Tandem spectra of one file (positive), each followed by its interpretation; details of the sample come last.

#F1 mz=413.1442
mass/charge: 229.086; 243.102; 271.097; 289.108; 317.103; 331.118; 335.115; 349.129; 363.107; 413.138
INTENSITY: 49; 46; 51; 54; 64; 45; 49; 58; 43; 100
Not annotated. Retention time: 261 s.

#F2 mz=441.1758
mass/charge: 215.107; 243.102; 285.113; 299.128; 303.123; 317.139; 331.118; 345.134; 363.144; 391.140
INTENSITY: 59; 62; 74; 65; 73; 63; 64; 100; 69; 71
C21H29O10+; most likely C21H28O10 as [M+H]+. No structure assigned. Retention time: 349 s.
Fragment ions: 391.140 C20H23O8+ (CH6O2 lost); 363.144 C19H23O7+ (C2H6O3 lost); 345.134 C19H21O6+ (C2H8O4 lost); 331.118 C18H19O6+; 317.139 C18H21O5+; 303.123 C17H19O5+; 299.128 C18H19O4+; 243.102 C15H15O3+; 215.107 C14H15O2+

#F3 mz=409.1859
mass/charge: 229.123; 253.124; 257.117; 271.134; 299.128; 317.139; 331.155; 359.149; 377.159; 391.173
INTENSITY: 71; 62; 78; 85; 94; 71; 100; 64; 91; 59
No annotation. Retention time: 497 s.

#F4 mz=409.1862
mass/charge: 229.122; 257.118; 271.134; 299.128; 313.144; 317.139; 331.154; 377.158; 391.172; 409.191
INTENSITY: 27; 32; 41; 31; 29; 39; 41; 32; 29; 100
No annotation. Retention time: 503 s.

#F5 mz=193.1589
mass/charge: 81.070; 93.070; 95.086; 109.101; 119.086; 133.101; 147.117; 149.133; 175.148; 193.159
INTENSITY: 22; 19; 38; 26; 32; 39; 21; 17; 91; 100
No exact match. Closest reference: b-Caryophyllene oxide, C=C1CCC2OC2(C)CCC2C1CC2(C)C ([M+H]+ 221.1900), shifted by -28.0313 (-C2H4). Likely C13H20O, observed as [M+H]+. Treat the relationship as a lead only. Retention time: 564 s.
Fragment ions: 193.159 C13H21O+ precursor; 175.148 C13H19+ (H2O lost); 149.133 C11H17+ (C2H4O lost); 147.117 C11H15+ (C2H6O lost); 133.101 C10H13+ (C3H8O lost); 119.086 C9H11+ (C4H10O lost); 109.101 C8H13+ (C5H8O lost); 95.086 C7H11+ (C6H10O lost); 93.070 C7H9+; 81.070 C6H9+

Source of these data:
Source given for the study: environmental samples
MS platform: Q Exactive
Study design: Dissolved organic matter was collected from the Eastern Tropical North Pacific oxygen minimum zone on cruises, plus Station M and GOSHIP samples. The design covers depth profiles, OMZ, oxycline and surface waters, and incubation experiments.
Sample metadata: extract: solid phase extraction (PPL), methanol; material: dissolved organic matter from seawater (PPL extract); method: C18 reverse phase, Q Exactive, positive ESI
Project: Lab ETNP 2017 and 2018
Keywords: DOM, marine metabolomes
